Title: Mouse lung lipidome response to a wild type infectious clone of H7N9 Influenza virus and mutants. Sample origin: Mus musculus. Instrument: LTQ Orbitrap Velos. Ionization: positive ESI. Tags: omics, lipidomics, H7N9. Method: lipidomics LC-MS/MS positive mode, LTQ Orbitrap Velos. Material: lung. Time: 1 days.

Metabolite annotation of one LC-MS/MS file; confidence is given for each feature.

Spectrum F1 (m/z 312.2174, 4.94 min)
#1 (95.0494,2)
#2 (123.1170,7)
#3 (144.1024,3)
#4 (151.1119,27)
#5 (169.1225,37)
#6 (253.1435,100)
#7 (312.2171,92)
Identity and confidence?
Ion formula C17H30NO4+; adduct and structure open. Likely class: Fatty Acyls. (p = 0.98).
Peak formulas, by exact mass: 312.2171: C17H30NO4+ (precursor) | 253.1435: C14H21O4+ | 169.1225: C10H17O2+ | 151.1119: C10H15O+ | 123.1170: C9H15+

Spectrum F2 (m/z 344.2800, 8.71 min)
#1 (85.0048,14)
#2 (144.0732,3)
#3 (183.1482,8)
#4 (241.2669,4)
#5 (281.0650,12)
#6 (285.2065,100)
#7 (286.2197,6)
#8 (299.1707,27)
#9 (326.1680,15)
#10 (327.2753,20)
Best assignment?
Ion formula C19H38NO4+; adduct and structure open. (p = 0.93).
Peak formulas, by exact mass: 285.2065: C16H29O4+

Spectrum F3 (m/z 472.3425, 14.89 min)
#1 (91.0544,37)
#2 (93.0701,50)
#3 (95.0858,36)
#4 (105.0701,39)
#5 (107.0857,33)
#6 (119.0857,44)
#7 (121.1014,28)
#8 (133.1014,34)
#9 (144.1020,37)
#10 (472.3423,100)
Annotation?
Ion formula C29H46NO4+; adduct and structure open. (p = 0.98).
Peak formulas, by exact mass: 472.3423: C29H46NO4+ (precursor) | 144.1020: C7H14NO2+ | 133.1014: C10H13+ | 121.1014: C9H13+ | 119.0857: C9H11+ | 107.0857: C8H11+ | 105.0701: C8H9+ | 95.0858: C7H11+ | 93.0701: C7H9+ | 91.0544: C7H7+

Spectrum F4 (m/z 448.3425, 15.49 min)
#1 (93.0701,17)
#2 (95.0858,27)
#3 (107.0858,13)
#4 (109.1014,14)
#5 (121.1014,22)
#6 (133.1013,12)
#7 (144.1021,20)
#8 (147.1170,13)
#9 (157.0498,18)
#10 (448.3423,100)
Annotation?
Ion formula C27H46NO4+; adduct and structure open. (p = 0.91).
Peak formulas, by exact mass: 448.3423: C27H46NO4+ (precursor) | 157.0498: C7H9O4+ | 147.1170: C11H15+ | 144.1021: C7H14NO2+ | 133.1013: C10H13+ | 121.1014: C9H13+ | 109.1014: C8H13+ | 107.0858: C8H11+ | 95.0858: C7H11+ | 93.0701: C7H9+

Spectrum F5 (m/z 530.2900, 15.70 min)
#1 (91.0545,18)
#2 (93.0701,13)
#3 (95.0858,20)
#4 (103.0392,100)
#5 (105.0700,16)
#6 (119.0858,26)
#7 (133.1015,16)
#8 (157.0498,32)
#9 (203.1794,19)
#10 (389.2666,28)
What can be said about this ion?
Ion C26H45NO8P+, likely [M+H]+ of C26H44NO8P; structure open. Likely class: Glycerophospholipids. (p = 0.97).
Peak formulas, by exact mass: 203.1794: C15H23+ | 157.0498: C7H9O4+ | 133.1015: C10H13+ | 119.0858: C9H11+ | 105.0700: C8H9+ | 103.0392: C4H7O3+ | 95.0858: C7H11+ | 93.0701: C7H9+ | 91.0545: C7H7+
Ranked candidates for C26H44NO8P [M+H]+: CCCCCC=CCC=CCC=CCC=CCCCC(=O)OCC(COP(=O)(O)OCCN)OC=O (in silico) (0.07) | CCCCCC=CCC=CCC=CCC=CCCCC(=O)OC(COC=O)COP(=O)(O)OCCN (in silico) (0.06) | not listed (0.87)

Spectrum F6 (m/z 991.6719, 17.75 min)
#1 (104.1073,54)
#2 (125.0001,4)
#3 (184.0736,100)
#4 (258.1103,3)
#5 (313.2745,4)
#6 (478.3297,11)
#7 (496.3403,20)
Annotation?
Ion formula C48H101N2O14P2+; adduct and structure open. Likely class: Glycerophospholipids. (p = 0.98).
Peak formulas, by exact mass: 496.3403: C24H51NO7P+ | 478.3297: C24H49NO6P+ | 184.0736: C5H15NO4P+ | 125.0001: C2H6O4P+ | 104.1073: C5H14NO+

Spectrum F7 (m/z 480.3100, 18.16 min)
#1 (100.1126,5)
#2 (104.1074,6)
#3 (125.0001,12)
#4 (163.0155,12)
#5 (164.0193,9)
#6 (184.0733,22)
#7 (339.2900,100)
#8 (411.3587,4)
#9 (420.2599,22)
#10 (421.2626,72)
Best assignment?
Ion formula C23H47NO7P+; adduct and structure open. Likely class: Glycerophospholipids. (p = 0.95).
Peak formulas, by exact mass: 339.2900: C21H39O3+ | 184.0733: C5H15NO4P+ | 163.0155: C5H8O4P+ | 125.0001: C2H6O4P+ | 104.1074: C5H14NO+ | 100.1126: C6H14N+

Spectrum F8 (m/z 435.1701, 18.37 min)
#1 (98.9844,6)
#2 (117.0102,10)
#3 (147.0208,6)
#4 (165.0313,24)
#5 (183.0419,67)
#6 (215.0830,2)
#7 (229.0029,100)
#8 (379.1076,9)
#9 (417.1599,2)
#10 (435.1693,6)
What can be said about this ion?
Ion C19H33O7P2+, likely [M+H]+ of C19H32O7P2; structure open. Likely class: Benzene and substituted derivatives. (p = 0.94).
Peak formulas, by exact mass: 435.1693: C19H33O7P2+ (precursor) | 379.1076: C15H25O7P2+ | 229.0029: C5H11O6P2+ | 165.0313: C5H10O4P+ | 147.0208: C5H8O3P+ | 98.9844: H4O4P+
Ranked candidates for C19H32O7P2 [M+H]+: CC(C)(C)c1ccc(OP2OCC(CO)(COP(O)O)CO2)c(C(C)(C)C)c1 (in silico) (0.20) | not listed (0.80)

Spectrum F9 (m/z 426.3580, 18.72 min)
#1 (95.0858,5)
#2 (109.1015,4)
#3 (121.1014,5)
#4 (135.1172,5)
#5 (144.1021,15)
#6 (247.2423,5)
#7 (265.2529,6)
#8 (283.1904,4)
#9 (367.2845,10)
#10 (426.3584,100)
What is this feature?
Ion formula C25H48NO4+; adduct and structure open. Likely class: Fatty Acyls. (p = 1.00).
Peak formulas, by exact mass: 426.3584: C25H48NO4+ (precursor) | 367.2845: C22H39O4+ | 283.1904: C16H27O4+ | 265.2529: C18H33O+ | 247.2423: C18H31+ | 144.1021: C7H14NO2+ | 135.1172: C10H15+ | 121.1014: C9H13+ | 109.1015: C8H13+ | 95.0858: C7H11+

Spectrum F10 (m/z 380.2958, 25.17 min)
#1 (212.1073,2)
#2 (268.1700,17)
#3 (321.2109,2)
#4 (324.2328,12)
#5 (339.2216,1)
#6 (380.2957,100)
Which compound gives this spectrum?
Ion C26H38NO+, likely [M+H]+ of C26H37NO; structure open. (p = 0.92).
Peak formulas, by exact mass: 380.2957: C26H38NO+ (precursor) | 324.2328: C22H30NO+ | 268.1700: C18H22NO+ | 212.1073: C14H14NO+
Ranked candidates for C26H37NO [M+H]+: 2-phenyl-N-(2,4,6-tritert-butylphenyl)acetamide, CC(C)(C)c1cc(C(C)(C)C)c(NC(=O)Cc2ccccc2)c(C(C)(C)C)c1 (0.22) | Cc1ccc(C(=O)Nc2c(C(C)(C)C)cc(C(C)(C)C)cc2C(C)(C)C)cc1 (in silico) (0.04) | not listed (0.74)

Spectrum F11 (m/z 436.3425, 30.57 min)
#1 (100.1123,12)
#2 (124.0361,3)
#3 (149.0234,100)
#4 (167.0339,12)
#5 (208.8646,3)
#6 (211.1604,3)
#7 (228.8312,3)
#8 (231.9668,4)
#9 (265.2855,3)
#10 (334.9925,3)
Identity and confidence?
Ion formula C26H46NO4+; adduct and structure open. Likely class: Benzene and substituted derivatives. (p = 0.96).
Peak formulas, by exact mass: 167.0339: C8H7O4+ | 149.0234: C8H5O3+
Ranked candidates for C26H42O4 [M+NH4]+: Dinonyl phthalate, CCCCCCCCCOC(=O)c1ccccc1C(=O)OCCCCCCCCC (0.15) | 2-octadecoxycarbonylbenzoic acid, CCCCCCCCCCCCCCCCCCOC(=O)c1ccccc1C(=O)O (0.08) | 2-(2-methylheptadecan-4-yloxycarbonyl)benzoic acid, CCCCCCCCCCCCCC(CC(C)C)OC(=O)c1ccccc1C(=O)O (0.05) | 2-(16-methylheptadecan-7-yloxycarbonyl)benzoic acid, CCCCCCC(CCCCCCCCC(C)C)OC(=O)c1ccccc1C(=O)O (0.05) | bis(2-ethylheptyl) benzene-1,2-dicarboxylate, CCCCCC(CC)COC(=O)c1ccccc1C(=O)OCC(CC)CCCCC (0.05) | not listed (0.62)

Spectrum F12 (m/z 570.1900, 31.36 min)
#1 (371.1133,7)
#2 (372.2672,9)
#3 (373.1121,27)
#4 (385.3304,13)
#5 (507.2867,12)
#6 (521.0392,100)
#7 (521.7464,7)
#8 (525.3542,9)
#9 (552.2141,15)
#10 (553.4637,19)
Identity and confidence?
Not annotated.

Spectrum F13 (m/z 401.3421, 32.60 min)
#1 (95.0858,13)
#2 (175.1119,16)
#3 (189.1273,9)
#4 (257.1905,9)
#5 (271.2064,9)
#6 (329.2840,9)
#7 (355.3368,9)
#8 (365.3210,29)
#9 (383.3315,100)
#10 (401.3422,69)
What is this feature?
Ion formula C27H45O2+; adduct and structure open. Likely class: Steroids and steroid derivatives. (p = 1.00).
Peak formulas, by exact mass: 401.3422: C27H45O2+ (precursor) | 383.3315: C27H43O+ | 365.3210: C27H41+ | 355.3368: C26H43+ | 329.2840: C23H37O+ | 271.2064: C19H27O+ | 257.1905: C18H25O+ | 189.1273: C13H17O+ | 175.1119: C12H15O+ | 95.0858: C7H11+

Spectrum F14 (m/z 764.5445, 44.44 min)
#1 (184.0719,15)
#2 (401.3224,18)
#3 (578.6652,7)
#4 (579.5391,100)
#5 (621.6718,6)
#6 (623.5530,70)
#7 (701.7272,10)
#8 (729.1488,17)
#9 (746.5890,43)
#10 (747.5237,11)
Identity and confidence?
Lipid: PS 34:0 (C40H78NO10P, [M+H]+).
Peak formulas, by exact mass: 623.5530: C39H76O3P+ | 401.3224: C30H41+

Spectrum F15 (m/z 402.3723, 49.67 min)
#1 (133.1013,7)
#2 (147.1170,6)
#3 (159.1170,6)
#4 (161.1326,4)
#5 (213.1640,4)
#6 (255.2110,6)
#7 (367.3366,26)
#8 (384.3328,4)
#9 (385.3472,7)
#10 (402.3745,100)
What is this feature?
Ion formula C27H48NO+; adduct and structure open. (p = 1.00).
Peak formulas, by exact mass: 402.3745: C27H48NO+ (precursor) | 385.3472: C27H45O+ | 367.3366: C27H43+ | 213.1640: C16H21+ | 161.1326: C12H17+ | 159.1170: C12H15+ | 147.1170: C11H15+ | 133.1013: C10H13+

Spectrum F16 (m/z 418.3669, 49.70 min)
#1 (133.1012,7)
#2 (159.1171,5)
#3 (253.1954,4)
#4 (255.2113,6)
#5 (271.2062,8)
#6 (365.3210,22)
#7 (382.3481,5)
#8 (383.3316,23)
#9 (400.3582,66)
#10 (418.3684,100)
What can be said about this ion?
Ion formula C27H48NO2+; adduct and structure open. Likely class: Steroids and steroid derivatives. (p = 1.00).
Peak formulas, by exact mass: 418.3684: C27H48NO2+ (precursor) | 400.3582: C27H46NO+ | 383.3316: C27H43O+ | 382.3481: C27H44N+ | 365.3210: C27H41+ | 159.1171: C12H15+ | 133.1012: C10H13+

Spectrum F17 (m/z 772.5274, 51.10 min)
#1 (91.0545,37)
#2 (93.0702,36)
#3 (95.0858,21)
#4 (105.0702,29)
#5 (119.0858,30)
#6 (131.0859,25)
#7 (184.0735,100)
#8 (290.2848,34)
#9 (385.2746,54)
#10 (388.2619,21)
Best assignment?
Ion formula C45H75NO7P+; adduct and structure open. Likely class: Glycerophospholipids. (p = 0.99).
Peak formulas, by exact mass: 388.2619: C20H39NO4P+ | 385.2746: C25H37O3+ | 290.2848: C20H36N+ | 184.0735: C5H15NO4P+ | 131.0859: C10H11+ | 119.0858: C9H11+ | 105.0702: C8H9+ | 95.0858: C7H11+ | 93.0702: C7H9+ | 91.0545: C7H7+

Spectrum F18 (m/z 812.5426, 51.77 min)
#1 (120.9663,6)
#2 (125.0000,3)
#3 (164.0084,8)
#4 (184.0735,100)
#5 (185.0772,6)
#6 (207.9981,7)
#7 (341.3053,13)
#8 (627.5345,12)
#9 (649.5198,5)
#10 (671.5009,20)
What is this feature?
Ion C44H79NO10P+, likely [M+H]+ of C44H78NO10P; structure open. Likely class: Glycerophospholipids. (p = 0.98).
Peak formulas, by exact mass: 671.5009: C38H72O7P+ | 627.5345: C41H71O4+ | 341.3053: C21H41O3+ | 184.0735: C5H15NO4P+

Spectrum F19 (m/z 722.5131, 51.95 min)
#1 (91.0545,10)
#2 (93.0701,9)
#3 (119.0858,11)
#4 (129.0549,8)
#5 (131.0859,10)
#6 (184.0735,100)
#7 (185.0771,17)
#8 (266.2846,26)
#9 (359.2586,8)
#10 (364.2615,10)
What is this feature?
Ion formula C41H73NO7P+; adduct and structure open. Likely class: Glycerophospholipids. (p = 0.98).
Peak formulas, by exact mass: 364.2615: C18H39NO4P+ | 359.2586: C23H35O3+ | 266.2846: C18H36N+ | 184.0735: C5H15NO4P+ | 131.0859: C10H11+ | 129.0549: C6H9O3+ | 119.0858: C9H11+ | 93.0701: C7H9+ | 91.0545: C7H7+

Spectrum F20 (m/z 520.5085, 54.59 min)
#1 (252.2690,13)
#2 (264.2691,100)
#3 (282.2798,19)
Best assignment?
Ion C34H66NO2+, likely [M+H-H2O]+ of C34H67NO3; structure open. Likely class: Sphingolipids. (p = 0.99).
Peak formulas, by exact mass: 282.2798: C18H36NO+ | 264.2691: C18H34N+ | 252.2690: C17H34N+

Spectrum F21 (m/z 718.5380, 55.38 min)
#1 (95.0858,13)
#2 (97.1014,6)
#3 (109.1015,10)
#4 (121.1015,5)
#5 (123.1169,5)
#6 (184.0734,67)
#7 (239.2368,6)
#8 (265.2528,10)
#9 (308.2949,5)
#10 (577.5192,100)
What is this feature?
Ion formula C39H77NO8P+; adduct and structure open. Likely class: Glycerophospholipids. (p = 1.00).
Peak formulas, by exact mass: 577.5192: C37H69O4+ | 308.2949: C20H38NO+ | 265.2528: C18H33O+ | 239.2368: C16H31O+ | 184.0734: C5H15NO4P+ | 123.1169: C9H15+ | 121.1015: C9H13+ | 109.1015: C8H13+ | 97.1014: C7H13+ | 95.0858: C7H11+

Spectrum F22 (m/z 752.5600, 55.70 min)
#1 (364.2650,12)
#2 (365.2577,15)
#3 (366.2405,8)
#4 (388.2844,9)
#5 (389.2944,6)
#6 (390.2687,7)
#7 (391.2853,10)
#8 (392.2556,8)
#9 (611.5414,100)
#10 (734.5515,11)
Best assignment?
[M+H]+ of PE O-38:5, C43H78NO7P. (p = 0.98).
Peak formulas, by exact mass: 734.5515: C43H77NO6P+ | 611.5414: C41H71O3+ | 392.2556: C19H39NO5P+ | 391.2853: C24H39O4+ | 388.2844: C24H38NO3+ | 366.2405: C17H37NO5P+ | 365.2577: C21H35NO4+• | 364.2650: C25H34NO+

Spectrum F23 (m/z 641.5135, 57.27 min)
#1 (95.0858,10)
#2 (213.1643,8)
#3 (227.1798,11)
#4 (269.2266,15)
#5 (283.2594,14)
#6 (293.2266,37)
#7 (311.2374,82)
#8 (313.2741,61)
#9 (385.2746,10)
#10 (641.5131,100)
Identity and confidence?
Tentative composition C41H69O5+.
Peak formulas, by exact mass: 641.5131: C41H69O5+ (precursor) | 385.2746: C25H37O3+ | 313.2741: C19H37O3+ | 311.2374: C22H31O+ | 293.2266: C22H29+ | 269.2266: C20H29+ | 227.1798: C17H23+ | 213.1643: C16H21+ | 95.0858: C7H11+

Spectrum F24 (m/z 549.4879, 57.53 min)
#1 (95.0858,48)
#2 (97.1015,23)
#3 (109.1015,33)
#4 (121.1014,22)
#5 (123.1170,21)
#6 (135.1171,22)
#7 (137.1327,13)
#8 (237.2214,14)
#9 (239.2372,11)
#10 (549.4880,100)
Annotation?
Ion formula C35H65O4+; adduct and structure open. Likely class: Glycerolipids. (p = 0.99).
Peak formulas, by exact mass: 549.4880: C35H65O4+ (precursor) | 239.2372: C16H31O+ | 237.2214: C16H29O+ | 137.1327: C10H17+ | 135.1171: C10H15+ | 123.1170: C9H15+ | 121.1014: C9H13+ | 109.1015: C8H13+ | 97.1015: C7H13+ | 95.0858: C7H11+

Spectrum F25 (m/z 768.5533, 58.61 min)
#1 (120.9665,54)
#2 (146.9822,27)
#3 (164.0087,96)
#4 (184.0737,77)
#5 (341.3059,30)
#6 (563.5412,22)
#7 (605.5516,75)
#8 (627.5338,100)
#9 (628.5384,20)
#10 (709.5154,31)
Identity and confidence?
Ion formula C41H80NNaO8P+; adduct and structure open. Likely class: Glycerophospholipids. (p = 0.97).
Peak formulas, by exact mass: 627.5338: C39H72NaO4+ | 563.5412: C37H71O3+ | 341.3059: C21H41O3+ | 164.0087: C2H8NNaO4P+ | 146.9822: C2H5NaO4P+

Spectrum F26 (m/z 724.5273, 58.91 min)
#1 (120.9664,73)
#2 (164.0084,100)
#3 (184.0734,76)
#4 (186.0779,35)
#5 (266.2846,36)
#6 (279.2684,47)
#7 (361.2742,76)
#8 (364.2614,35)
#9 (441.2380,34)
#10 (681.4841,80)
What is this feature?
Ion formula C39H76NNaO7P+; adduct and structure open. Likely class: Glycerophospholipids. (p = 0.96).
Peak formulas, by exact mass: 681.4841: C37H71NaO7P+ | 441.2380: C21H39NaO6P+ | 361.2742: C23H37O3+ | 279.2684: C19H35O+ | 266.2846: C18H36N+ | 164.0084: C2H8NNaO4P+

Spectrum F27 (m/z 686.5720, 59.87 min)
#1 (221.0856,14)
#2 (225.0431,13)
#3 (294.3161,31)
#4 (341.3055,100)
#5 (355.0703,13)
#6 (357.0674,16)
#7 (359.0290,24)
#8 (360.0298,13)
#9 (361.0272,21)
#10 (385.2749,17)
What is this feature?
Ion formula C43H76NO5+; adduct and structure open. Likely class: Glycerolipids. (p = 1.00).
Peak formulas, by exact mass: 385.2749: C25H37O3+ | 341.3055: C21H41O3+ | 294.3161: C20H40N+

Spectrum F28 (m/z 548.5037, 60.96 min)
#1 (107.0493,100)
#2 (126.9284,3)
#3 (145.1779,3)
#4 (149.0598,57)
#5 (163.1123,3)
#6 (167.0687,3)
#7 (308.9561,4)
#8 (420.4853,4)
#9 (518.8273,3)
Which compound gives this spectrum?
[M+NH4]+ of C35H62O3: Irganox 1076, CCCCCCCCCCCCCCCCCCOC(=O)CCc1cc(C(C)(C)C)c(O)c(C(C)(C)C)c1, or an isomer much like it. (p = 0.90).
Peak formulas, by exact mass: 149.0598: C9H9O2+ | 107.0493: C7H7O+
Ranked candidates for C35H62O3 [M+NH4]+: Irganox 1076, CCCCCCCCCCCCCCCCCCOC(=O)CCc1cc(C(C)(C)C)c(O)c(C(C)(C)C)c1 (0.48) | not listed (0.52)

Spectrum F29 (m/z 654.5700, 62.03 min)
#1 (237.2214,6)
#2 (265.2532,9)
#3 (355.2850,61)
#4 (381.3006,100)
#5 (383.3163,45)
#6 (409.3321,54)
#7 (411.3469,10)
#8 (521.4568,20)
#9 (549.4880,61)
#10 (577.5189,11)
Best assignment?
Lipid: TG 36:1 (C39H72O6, [M+NH4]+).
Peak formulas, by exact mass: 577.5189: C37H69O4+ | 549.4880: C35H65O4+ | 521.4568: C33H61O4+ | 411.3469: C25H47O4+ | 409.3321: C25H45O4+ | 383.3163: C23H43O4+ | 381.3006: C23H41O4+ | 355.2850: C21H39O4+ | 265.2532: C18H33O+ | 237.2214: C16H29O+

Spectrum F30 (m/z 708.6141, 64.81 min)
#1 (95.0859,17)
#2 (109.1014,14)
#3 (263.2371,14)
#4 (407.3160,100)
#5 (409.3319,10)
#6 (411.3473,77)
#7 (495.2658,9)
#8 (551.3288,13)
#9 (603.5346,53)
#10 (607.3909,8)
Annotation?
Ion C43H82NO6+, likely [M+NH4]+ of C43H78O6; structure open. (p = 0.93).
Peak formulas, by exact mass: 603.5346: C39H71O4+ | 411.3473: C25H47O4+ | 409.3319: C25H45O4+ | 407.3160: C25H43O4+ | 263.2371: C18H31O+ | 109.1014: C8H13+ | 95.0859: C7H11+

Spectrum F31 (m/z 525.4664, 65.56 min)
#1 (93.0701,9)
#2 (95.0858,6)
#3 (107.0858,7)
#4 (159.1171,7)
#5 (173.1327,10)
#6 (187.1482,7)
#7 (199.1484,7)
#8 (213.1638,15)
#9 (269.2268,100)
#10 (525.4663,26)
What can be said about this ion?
Ion formula C36H61O2+; adduct and structure open. Likely class: Prenol lipids. (p = 1.00).
Peak formulas, by exact mass: 525.4663: C36H61O2+ (precursor) | 269.2268: C20H29+ | 213.1638: C16H21+ | 199.1484: C15H19+ | 187.1482: C14H19+ | 173.1327: C13H17+ | 159.1171: C12H15+ | 107.0858: C8H11+ | 95.0858: C7H11+ | 93.0701: C7H9+

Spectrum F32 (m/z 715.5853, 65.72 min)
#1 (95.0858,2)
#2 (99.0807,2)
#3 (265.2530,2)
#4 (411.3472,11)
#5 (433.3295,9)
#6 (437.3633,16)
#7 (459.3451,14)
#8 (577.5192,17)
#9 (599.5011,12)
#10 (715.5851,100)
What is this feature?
Ion C43H80NaO6+, likely [M+Na]+ of C43H80O6; structure open. Likely class: Glycerolipids. (p = 1.00).
Peak formulas, by exact mass: 715.5851: C43H80NaO6+ (precursor) | 599.5011: C37H68NaO4+ | 459.3451: C27H48NaO4+ | 437.3633: C27H49O4+ | 433.3295: C25H46NaO4+ | 411.3472: C25H47O4+ | 265.2530: C18H33O+ | 99.0807: C6H11O+ | 95.0858: C7H11+

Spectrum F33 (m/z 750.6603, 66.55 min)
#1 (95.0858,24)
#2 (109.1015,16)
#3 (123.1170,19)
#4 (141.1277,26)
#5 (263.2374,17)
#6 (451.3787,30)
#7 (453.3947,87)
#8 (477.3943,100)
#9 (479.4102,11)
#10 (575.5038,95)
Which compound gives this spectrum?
Lipid: TG 43:2 (C46H84O6, [M+NH4]+).
Peak formulas, by exact mass: 575.5038: C37H67O4+ | 479.4102: C30H55O4+ | 477.3943: C30H53O4+ | 453.3947: C28H53O4+ | 451.3787: C28H51O4+ | 263.2374: C18H31O+ | 141.1277: C9H17O+ | 123.1170: C9H15+ | 109.1015: C8H13+ | 95.0858: C7H11+

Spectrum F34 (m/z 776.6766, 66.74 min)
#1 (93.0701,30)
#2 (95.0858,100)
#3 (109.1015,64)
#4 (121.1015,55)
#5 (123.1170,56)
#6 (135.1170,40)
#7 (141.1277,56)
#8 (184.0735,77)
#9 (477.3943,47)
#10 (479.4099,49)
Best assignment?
triacylglycerol; TG 45:3; C48H86O6; [M+NH4]+.
Peak formulas, by exact mass: 479.4099: C30H55O4+ | 477.3943: C30H53O4+ | 141.1277: C9H17O+ | 135.1170: C10H15+ | 123.1170: C9H15+ | 121.1015: C9H13+ | 109.1015: C8H13+ | 95.0858: C7H11+ | 93.0701: C7H9+

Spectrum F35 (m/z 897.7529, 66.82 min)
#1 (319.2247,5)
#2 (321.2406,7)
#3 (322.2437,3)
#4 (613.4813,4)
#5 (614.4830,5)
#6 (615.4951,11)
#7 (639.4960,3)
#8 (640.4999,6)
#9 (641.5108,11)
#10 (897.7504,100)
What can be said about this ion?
Tentative composition C55H102NaO7+.
Peak formulas, by exact mass: 897.7504: C55H102NaO7+ (precursor) | 641.5108: C39H70NaO5+ | 639.4960: C39H68NaO5+ | 615.4951: C37H68NaO5+ | 613.4813: C37H66NaO5+ | 321.2406: C18H34NaO3+ | 319.2247: C18H32NaO3+

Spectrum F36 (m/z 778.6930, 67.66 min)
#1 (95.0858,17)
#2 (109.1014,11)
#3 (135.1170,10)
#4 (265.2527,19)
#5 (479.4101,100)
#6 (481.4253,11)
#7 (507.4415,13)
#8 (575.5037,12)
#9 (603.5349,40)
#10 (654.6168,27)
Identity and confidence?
[M+NH4]+ of TG 45:2, C48H88O6 (rule-based lipid annotation).
Peak formulas, by exact mass: 603.5349: C39H71O4+ | 575.5037: C37H67O4+ | 507.4415: C32H59O4+ | 481.4253: C30H57O4+ | 479.4101: C30H55O4+ | 265.2527: C18H33O+ | 135.1170: C10H15+ | 109.1014: C8H13+ | 95.0858: C7H11+

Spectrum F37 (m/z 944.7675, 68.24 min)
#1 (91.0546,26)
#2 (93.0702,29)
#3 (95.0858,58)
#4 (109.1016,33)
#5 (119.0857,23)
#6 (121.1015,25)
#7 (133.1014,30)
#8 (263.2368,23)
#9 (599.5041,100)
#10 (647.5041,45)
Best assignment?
Ion formula C61H102NO6+; adduct and structure open. Likely class: Glycerolipids. (p = 1.00).
Peak formulas, by exact mass: 647.5041: C43H67O4+ | 599.5041: C39H67O4+ | 263.2368: C18H31O+ | 133.1014: C10H13+ | 121.1015: C9H13+ | 119.0857: C9H11+ | 109.1016: C8H13+ | 95.0858: C7H11+ | 93.0702: C7H9+ | 91.0546: C7H7+

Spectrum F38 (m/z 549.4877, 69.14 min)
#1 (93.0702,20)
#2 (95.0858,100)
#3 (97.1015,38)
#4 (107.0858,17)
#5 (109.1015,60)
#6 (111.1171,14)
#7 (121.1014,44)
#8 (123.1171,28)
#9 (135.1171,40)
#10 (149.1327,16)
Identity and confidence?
Ion formula C35H65O4+; adduct and structure open. Likely class: Glycerolipids. (p = 0.99).
Peak formulas, by exact mass: 149.1327: C11H17+ | 135.1171: C10H15+ | 123.1171: C9H15+ | 121.1014: C9H13+ | 111.1171: C8H15+ | 109.1015: C8H13+ | 107.0858: C8H11+ | 97.1015: C7H13+ | 95.0858: C7H11+ | 93.0702: C7H9+

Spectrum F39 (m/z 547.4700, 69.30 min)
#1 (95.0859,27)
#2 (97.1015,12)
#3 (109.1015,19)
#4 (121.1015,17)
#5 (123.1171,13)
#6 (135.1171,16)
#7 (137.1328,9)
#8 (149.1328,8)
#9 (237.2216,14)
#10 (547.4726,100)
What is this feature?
Ion C35H63O4+, likely [M+H-H2O]+ of C35H64O5; structure open. Likely class: Glycerolipids. (p = 0.92).
Peak formulas, by exact mass: 547.4726: C35H63O4+ (precursor) | 237.2216: C16H29O+ | 149.1328: C11H17+ | 137.1328: C10H17+ | 135.1171: C10H15+ | 123.1171: C9H15+ | 121.1015: C9H13+ | 109.1015: C8H13+ | 97.1015: C7H13+ | 95.0859: C7H11+

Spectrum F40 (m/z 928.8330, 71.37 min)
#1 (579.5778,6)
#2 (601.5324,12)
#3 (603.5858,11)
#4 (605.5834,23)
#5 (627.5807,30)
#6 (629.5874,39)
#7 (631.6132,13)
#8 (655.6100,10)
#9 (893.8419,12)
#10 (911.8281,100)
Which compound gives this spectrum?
Ion formula C59H110NO6+; adduct and structure open. (p = 0.90).
Peak formulas, by exact mass: 911.8281: C59H109NO5+• | 629.5874: C42H77O3+
